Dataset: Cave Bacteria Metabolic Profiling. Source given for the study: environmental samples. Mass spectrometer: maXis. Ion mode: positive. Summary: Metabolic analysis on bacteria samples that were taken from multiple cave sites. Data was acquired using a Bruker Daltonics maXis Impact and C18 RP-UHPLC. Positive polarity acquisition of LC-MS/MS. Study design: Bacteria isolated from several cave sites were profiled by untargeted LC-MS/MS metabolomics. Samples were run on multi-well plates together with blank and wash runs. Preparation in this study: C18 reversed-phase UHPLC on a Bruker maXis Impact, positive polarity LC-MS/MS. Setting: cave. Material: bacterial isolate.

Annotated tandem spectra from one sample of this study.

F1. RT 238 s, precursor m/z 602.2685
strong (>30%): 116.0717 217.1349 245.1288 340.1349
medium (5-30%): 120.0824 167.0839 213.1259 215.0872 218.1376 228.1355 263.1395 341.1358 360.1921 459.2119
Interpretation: Likely formula C29H39N5O7S ([M+H]+, ion C29H40N5O7S+).
Possible structures for C29H39N5O7S [M+H]+ (probability): CSCCC(NC(=O)C1CCC(=O)N1)C(=O)N1CCCC1C(=O)NC(Cc1ccccc1)C(=O)N1CCCC1C(=O)O (in silico) (0.22) | none of these (0.78)
Annotated peaks: 116.0717 C5H10NO2+ | 228.1355 C10H18N3O3+ | 245.1288 C14H17N2O2+

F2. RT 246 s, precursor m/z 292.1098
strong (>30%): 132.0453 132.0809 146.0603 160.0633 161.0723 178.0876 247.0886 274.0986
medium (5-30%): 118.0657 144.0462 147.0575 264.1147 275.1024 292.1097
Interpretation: Likely formula C17H13N3O2 ([M+H]+, ion C17H14N3O2+).
Possible structures for C17H13N3O2 [M+H]+ (probability): O=C1Nc2ccccc2C1Cc1nc2ccccc2c(=O)[nH]1 (in silico) (0.08) | O=c1c2ccccc2nc2n1C1Nc3ccccc3C1(O)C2 (0.06) | none of these (0.86)
Annotated peaks: 118.0657 C8H8N+ | 132.0453 C8H6NO+ | 132.0809 C9H10N+ | 144.0462 C9H6NO+ | 146.0603 C9H8NO+ | 161.0723 C9H9N2O+ | 247.0886 C16H11N2O+ (CH3NO lost) | 264.1147 C16H14N3O+ (CO lost) | 274.0986 C17H12N3O+ (H2O lost) | 292.1097 C17H14N3O2+ precursor

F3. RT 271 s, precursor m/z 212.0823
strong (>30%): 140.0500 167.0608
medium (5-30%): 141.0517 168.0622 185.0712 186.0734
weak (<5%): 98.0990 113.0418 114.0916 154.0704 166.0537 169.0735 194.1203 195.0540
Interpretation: Likely formula C12H9N3O ([M+H]+, ion C12H10N3O+).
Possible structures for C12H9N3O [M+H]+ (probability): 9H-Pyrido[3,4-b]indole-1-carboxamide, NC(=O)c1nccc2c1[nH]c1ccccc12 (0.32) | 9H-pyrido[3,4-b]indole-3-carboxamide, NC(=O)c1cc2c(cn1)[nH]c1ccccc12 (0.11) | 1H-indeno[1,2-b]pyrazine-2-carboxamide, NC(=O)c1cnc2c3ccccc3cc-2[nH]1 (0.05) | none of these (0.52)
Annotated peaks: 140.0500 C10H6N+ (C2H4N2O lost) | 167.0608 C11H7N2+ (CH3NO lost) | 185.0712 C11H9N2O+ (HCN lost)

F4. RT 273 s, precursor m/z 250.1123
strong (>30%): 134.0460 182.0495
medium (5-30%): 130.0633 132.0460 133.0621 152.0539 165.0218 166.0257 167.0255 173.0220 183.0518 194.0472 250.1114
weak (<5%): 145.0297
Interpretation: Likely formula C11H15N5S ([M+H]+, ion C11H16N5S+). Class: Imidazopyrimidines.
Possible structures for C11H15N5S [M+H]+ (probability): N-(3-methylbut-2-enyl)-2-methylsulfanyl-7H-purin-6-amine, CSc1nc(NCC=C(C)C)c2[nH]cnc2n1 (0.34) | none of these (0.66)
Annotated peaks: 130.0633 C9H8N+ | 134.0460 C5H4N5+ | 152.0539 C8H10NS+ (C3H6N4 lost) | 165.0218 C6H5N4S+ (C5H11N lost) | 182.0495 C6H8N5S+ (C5H8 lost) | 250.1114 C11H16N5S+ precursor

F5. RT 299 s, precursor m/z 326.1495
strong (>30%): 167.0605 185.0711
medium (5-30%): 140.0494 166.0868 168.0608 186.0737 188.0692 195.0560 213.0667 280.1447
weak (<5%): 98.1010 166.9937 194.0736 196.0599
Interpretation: Likely formula C18H19N3O3 ([M+H]+, ion C18H20N3O3+).
Possible structures for C18H19N3O3 [M+H]+ (probability): CC(C)CC(NC(=O)c1cc2c(cn1)[nH]c1ccccc12)C(=O)O (0.51) | CCC(C)C(NC(=O)c1cc2c(cn1)[nH]c1ccccc12)C(=O)O (0.07) | none of these (0.42)
Annotated peaks: 140.0494 C10H6N+ | 166.0868 C9H12NO2+ | 167.0605 C11H7N2+ | 185.0711 C11H9N2O+ | 188.0692 C11H10NO2+ | 195.0560 C12H7N2O+ | 213.0667 C12H9N2O2+ | 280.1447 C17H18N3O+ (CH2O2 lost)
